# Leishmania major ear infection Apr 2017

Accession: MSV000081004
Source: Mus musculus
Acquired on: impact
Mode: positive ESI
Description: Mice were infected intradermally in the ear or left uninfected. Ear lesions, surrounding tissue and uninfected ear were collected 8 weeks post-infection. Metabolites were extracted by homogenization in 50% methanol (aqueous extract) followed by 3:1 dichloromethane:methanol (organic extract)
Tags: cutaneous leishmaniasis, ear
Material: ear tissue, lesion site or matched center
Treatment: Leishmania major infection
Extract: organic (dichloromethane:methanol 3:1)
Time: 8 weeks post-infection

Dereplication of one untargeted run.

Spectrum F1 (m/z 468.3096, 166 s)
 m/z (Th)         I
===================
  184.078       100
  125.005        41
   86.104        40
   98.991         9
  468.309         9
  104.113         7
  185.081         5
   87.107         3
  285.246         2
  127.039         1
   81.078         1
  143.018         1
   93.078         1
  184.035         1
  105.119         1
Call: Ion formula C22H47NO7P+; adduct and structure open. Class: Glycerophospholipids.
Peak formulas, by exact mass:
m/z 468.309 precursor
m/z 184.078 C12H10NO+

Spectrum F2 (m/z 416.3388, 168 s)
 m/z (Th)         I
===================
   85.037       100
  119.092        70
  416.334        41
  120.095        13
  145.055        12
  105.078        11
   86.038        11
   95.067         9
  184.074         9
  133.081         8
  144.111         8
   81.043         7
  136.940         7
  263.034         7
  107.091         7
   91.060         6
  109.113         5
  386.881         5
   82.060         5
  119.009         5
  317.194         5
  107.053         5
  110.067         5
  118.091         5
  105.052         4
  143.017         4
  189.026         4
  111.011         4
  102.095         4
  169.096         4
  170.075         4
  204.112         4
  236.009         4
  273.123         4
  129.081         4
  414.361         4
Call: Unassigned.

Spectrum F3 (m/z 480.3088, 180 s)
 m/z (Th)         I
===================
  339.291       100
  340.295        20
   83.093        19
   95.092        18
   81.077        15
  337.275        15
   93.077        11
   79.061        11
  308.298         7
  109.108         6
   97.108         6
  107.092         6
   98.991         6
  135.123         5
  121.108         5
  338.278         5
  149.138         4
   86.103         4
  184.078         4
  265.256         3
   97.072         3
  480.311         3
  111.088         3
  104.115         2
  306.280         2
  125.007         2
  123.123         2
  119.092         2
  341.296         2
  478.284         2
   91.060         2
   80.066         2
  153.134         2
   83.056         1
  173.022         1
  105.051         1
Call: Fragments are those of a lysophosphatidylethanolamine. Mass fits LPE 18:1, C23H46NO7P, as [M+H]+. The chain is known only by its carbons and double bonds.
Peak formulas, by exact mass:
m/z 480.311 precursor
m/z 339.291 C21H39O3+ (loss of C2H8NO4P)
m/z 337.275 C21H37O3+ (loss of C2H10NO4P)
m/z 308.298 C20H38NO+ (loss of C3H9O6P)

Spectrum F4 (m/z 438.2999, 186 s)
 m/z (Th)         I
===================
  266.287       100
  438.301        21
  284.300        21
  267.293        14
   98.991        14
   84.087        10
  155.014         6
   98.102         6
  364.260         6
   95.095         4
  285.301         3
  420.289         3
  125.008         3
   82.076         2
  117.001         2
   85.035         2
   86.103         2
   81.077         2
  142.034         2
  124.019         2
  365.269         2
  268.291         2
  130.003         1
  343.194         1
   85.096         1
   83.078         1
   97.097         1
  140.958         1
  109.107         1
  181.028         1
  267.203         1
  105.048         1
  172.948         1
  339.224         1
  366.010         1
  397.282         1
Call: C21H45NO6P+; most likely C21H44NO6P as [M+H]+. No structure assigned. Class: Glycerophospholipids.
Peak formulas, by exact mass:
m/z 438.301 precursor
m/z 364.260 C18H39NO4P+ (loss of C3H6O2)
m/z 266.287 C18H36N+ (loss of C3H9O6P)

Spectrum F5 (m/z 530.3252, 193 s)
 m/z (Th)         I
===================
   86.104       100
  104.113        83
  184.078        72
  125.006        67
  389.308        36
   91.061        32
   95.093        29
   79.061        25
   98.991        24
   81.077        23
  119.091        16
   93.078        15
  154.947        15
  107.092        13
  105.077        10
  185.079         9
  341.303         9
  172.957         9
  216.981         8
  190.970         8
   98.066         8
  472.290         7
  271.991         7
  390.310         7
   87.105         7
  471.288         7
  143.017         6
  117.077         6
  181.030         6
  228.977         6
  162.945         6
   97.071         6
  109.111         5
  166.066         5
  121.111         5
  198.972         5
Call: Formula only (level 4): ion C27H49NO7P+; adduct uncertain.
Peak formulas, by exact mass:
m/z 471.288 C25H44O6P+ (loss of C2H5NO)
m/z 389.308 C25H41O3+ (loss of C2H8NO4P)
m/z 184.078 C12H10NO+
m/z 166.066 C12H8N+

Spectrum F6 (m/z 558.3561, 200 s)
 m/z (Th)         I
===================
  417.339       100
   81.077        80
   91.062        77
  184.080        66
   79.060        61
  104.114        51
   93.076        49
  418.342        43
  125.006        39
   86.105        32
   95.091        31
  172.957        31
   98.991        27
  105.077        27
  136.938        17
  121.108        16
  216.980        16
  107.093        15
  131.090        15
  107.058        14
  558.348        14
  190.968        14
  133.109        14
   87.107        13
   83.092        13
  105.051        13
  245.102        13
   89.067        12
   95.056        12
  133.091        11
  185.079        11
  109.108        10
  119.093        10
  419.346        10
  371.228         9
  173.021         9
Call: Fragments are those of a lysophosphatidylethanolamine. Mass fits LPE 24:4, C29H52NO7P, as [M+H]+.
Peak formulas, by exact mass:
m/z 417.339 C27H45O3+ (loss of C2H8NO4P)
m/z 173.021 C3H10O6P+

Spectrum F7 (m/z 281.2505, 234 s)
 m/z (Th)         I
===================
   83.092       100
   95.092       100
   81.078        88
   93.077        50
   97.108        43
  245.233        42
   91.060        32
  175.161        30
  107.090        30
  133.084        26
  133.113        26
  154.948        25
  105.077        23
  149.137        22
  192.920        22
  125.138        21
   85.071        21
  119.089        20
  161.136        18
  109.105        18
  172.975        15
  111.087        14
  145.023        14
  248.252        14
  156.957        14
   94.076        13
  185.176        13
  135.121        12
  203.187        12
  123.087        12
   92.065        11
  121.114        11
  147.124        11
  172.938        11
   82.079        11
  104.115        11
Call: Unassigned.

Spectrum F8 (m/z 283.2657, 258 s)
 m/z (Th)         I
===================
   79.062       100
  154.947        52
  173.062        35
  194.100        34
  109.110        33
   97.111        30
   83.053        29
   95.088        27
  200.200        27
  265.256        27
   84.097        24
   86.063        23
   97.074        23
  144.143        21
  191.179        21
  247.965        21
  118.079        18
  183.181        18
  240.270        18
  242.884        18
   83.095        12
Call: Not annotated.
